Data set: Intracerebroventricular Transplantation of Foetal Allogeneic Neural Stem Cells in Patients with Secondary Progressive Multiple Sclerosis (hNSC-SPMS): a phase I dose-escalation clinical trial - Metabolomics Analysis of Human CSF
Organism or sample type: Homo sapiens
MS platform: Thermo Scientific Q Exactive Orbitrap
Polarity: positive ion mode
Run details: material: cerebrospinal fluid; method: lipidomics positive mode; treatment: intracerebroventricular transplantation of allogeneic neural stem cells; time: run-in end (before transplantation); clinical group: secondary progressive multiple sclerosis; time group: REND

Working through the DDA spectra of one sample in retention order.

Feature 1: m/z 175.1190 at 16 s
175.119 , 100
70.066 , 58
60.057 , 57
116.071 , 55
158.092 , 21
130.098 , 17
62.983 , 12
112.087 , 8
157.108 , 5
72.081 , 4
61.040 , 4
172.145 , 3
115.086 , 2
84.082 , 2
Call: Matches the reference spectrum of Arginine. Formula C6H14N4O2, ion [M+H]+, structure N=C(N)NCCCC(N)C(=O)O. Class: Carboxylic acids and derivatives.
Assigned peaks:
  175.119: C6H15N4O2+ precursor
  158.092: C6H12N3O2+ (loss of NH3)
  157.108: C6H13N4O+ (loss of H2O)
  130.098: C5H12N3O+ (loss of CH3NO)
  116.071: C5H10NO2+ (piece *CCCC(N)C(=O)O)
  115.086: C5H11N2O+ (loss of CH4N2O)
  112.087: C5H10N3+ (loss of CH5NO2)
  72.081: C4H10N+
  70.066: C4H8N+

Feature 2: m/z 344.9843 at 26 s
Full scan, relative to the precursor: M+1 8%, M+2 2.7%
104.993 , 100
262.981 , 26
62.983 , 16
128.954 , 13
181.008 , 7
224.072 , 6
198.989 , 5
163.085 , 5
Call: Not annotated.

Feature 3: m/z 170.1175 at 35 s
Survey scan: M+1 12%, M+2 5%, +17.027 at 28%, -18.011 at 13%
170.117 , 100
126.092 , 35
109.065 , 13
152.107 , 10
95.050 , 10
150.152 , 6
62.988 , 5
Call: The ion is C9H16NO2+. Estimated probability 0.99.
Assigned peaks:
  170.117: C9H16NO2+ precursor
  152.107: C9H14NO+ (loss of H2O)
  126.092: C7H12NO+ (loss of C2H4O)
  109.065: C7H9O+ (loss of C2H7NO)
  95.050: C6H7O+ (loss of C3H9NO)

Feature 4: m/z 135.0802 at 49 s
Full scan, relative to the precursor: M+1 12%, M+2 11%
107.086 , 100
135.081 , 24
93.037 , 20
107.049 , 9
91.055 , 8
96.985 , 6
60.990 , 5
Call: The ion is C9H11O+. Class: Benzene and substituted derivatives. Possibly formed in the source. Estimated probability 1.00.
Assigned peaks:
  135.081: C9H11O+ precursor
  107.086: C8H11+ (loss of CO)
  107.049: C7H7O+ (loss of C2H4)
  91.055: C7H7+ (loss of C2H4O)

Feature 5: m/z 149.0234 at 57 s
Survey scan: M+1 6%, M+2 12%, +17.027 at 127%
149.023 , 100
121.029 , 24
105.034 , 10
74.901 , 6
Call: The ion is C8H5O3+. Estimated probability 0.91.
Assigned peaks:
  149.023: C8H5O3+ precursor
  121.029: C7H5O2+ (loss of CO)
  105.034: C7H5O+ (loss of CO2)

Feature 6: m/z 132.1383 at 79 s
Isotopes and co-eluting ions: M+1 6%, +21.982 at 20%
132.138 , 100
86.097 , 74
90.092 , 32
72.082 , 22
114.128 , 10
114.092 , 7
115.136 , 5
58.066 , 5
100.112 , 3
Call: Ion C7H18NO+, likely [M+H]+ of C7H17NO; structure open. Class: Organonitrogen compounds. Estimated probability 0.79.
Possible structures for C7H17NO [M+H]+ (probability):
  N-methyl-N-propylpropan-1-amine oxide, CCC[N+](C)([O-])CCC (in silico) (13%)
  none of these (87%)
Assigned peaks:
  132.138: C7H18NO+ precursor
  114.128: C7H16N+ (loss of H2O)
  100.112: C6H14N+ (loss of CH4O)
  90.092: C4H12NO+ (loss of C3H6)
  86.097: C5H12N+ (loss of C2H6O)
  72.082: C4H10N+ (loss of C3H8O)
  58.066: C3H8N+ (loss of C4H10O)

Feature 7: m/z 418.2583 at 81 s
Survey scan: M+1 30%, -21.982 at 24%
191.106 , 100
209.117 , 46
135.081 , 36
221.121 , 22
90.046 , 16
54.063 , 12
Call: The ion is C24H36NO5+. Class: Benzene and substituted derivatives. Estimated probability 1.00.
Assigned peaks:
  221.121: C16H15N+•
  209.117: C12H17O3+
  191.106: C12H15O2+
  135.081: C9H11O+
  90.046: C7H6+•

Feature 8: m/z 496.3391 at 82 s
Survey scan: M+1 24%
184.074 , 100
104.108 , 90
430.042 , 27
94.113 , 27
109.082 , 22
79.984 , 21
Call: [M+H]+ of LPC 16:0, C24H50NO7P (rule-based lipid annotation).
Assigned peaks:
  184.074: C5H15NO4P+
  104.108: C5H14NO+

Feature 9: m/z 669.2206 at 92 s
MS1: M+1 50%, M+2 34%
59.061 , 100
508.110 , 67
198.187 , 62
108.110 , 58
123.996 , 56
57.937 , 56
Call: Unassigned.

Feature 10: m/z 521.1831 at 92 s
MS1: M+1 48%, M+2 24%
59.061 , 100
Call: Not annotated.

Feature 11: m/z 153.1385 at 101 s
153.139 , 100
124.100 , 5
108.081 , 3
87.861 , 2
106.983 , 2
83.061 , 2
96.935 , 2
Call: The ion is C9H17N2+. Estimated probability 0.99.
Assigned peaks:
  153.139: C9H17N2+ precursor
  108.081: C7H10N+ (loss of C2H7N)
  83.061: C4H7N2+ (loss of C5H10)

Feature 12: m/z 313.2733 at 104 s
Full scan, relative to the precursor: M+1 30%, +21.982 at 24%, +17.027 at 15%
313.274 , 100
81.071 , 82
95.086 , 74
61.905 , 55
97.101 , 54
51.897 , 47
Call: The ion is C19H37O3+. Estimated probability 0.94.
Possible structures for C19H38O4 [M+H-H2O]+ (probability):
  2,4-dihydroxyheptadecyl acetate, CCCCCCCCCCCCCC(O)CC(O)COC(C)=O (14%)
  none of these (86%)
Assigned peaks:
  313.274: C19H37O3+ precursor
  97.101: C7H13+
  95.086: C7H11+
  81.071: C6H9+

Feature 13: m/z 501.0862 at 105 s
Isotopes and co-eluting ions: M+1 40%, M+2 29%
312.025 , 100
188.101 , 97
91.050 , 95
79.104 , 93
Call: The ion is C23H21F3KN2O3S+. Another ion of the same compound would help confirm this. Estimated probability 0.90.
Assigned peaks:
  91.050: C2H7N2O2+

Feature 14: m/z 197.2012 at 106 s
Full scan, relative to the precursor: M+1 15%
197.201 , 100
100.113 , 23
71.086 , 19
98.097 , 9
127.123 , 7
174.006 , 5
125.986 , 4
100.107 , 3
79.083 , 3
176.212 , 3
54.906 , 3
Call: The ion is C12H25N2+. Estimated probability 0.99.
Assigned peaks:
  197.201: C12H25N2+ precursor
  127.123: C7H15N2+ (loss of C5H10)
  100.113: C6H14N+ (loss of C6H11N)
  98.097: C6H12N+ (loss of C6H13N)
  71.086: C5H11+

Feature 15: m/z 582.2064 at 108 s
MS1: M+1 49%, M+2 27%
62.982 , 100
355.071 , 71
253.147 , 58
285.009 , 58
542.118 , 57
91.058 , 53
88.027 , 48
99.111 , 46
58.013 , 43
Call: Not annotated.

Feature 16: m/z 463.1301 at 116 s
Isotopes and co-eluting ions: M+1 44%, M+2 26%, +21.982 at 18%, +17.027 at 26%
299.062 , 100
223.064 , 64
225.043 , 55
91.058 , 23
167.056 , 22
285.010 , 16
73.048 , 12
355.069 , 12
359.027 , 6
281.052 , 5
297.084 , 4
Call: Ion formula probably C23H22F3N2O3S+. Class: Organooxygen compounds. Estimated probability 0.90.
Assigned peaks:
  355.069: C19H10F3N2O2+
  281.052: C16H7F2N2O+
  91.058: C4H11S+

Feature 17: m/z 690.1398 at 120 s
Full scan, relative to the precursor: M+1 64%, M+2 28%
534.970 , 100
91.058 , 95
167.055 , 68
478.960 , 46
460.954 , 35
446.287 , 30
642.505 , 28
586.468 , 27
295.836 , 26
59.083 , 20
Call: Not annotated.

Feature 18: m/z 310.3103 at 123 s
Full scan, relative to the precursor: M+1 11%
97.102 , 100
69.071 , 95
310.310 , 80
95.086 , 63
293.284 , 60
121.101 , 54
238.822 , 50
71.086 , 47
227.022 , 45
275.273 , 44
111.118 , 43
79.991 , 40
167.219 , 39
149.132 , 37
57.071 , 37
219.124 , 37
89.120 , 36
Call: The ion is C20H40NO+. Estimated probability 0.94.
Assigned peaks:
  310.310: C20H40NO+ precursor
  293.284: C20H37O+ (loss of NH3)
  275.273: C20H35+ (loss of H2O + NH3)
  149.132: C11H17+
  121.101: C9H13+
  111.118: C8H15+
  97.102: C7H13+
  95.086: C7H11+
  71.086: C5H11+
  69.071: C5H9+
  57.071: C4H9+

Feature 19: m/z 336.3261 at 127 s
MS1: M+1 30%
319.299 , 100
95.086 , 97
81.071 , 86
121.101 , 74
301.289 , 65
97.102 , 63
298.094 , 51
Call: The ion is C22H42NO+. Estimated probability 0.99.
Assigned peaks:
  319.299: C22H39O+ (loss of NH3)
  301.289: C22H37+ (loss of H2O + NH3)
  121.101: C9H13+
  97.102: C7H13+
  95.086: C7H11+
  81.071: C6H9+

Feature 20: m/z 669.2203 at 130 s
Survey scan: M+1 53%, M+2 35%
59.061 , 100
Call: No confident match or formula.

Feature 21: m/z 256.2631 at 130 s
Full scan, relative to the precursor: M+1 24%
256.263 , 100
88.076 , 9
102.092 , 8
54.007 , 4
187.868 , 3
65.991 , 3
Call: The ion is C16H34NO+. Estimated probability 0.93.
Possible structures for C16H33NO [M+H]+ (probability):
  N-tetradecylacetamide, CCCCCCCCCCCCCCNC(C)=O (28%)
  N-(12-methyltridecyl)acetamide, CC(=O)NCCCCCCCCCCCC(C)C (9%)
  Palmitamide, CCCCCCCCCCCCCCCC(N)=O (8%)
  none of these (55%)
Assigned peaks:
  256.263: C16H34NO+ precursor
  102.092: C5H12NO+
  88.076: C4H10NO+

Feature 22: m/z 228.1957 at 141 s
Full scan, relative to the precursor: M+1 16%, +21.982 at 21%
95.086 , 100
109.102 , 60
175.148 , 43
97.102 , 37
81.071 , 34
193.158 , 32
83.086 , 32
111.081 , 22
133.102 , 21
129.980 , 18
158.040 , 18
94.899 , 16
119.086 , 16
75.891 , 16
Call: The ion is C13H26NO2+. Estimated probability 1.00.
Assigned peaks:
  175.148: C13H19+ (loss of 2 H2O + NH3)
  133.102: C10H13+ (loss of C3H13NO2)
  119.086: C9H11+
  111.081: C7H11O+
  109.102: C8H13+
  97.102: C7H13+
  95.086: C7H11+
  83.086: C6H11+
  81.071: C6H9+
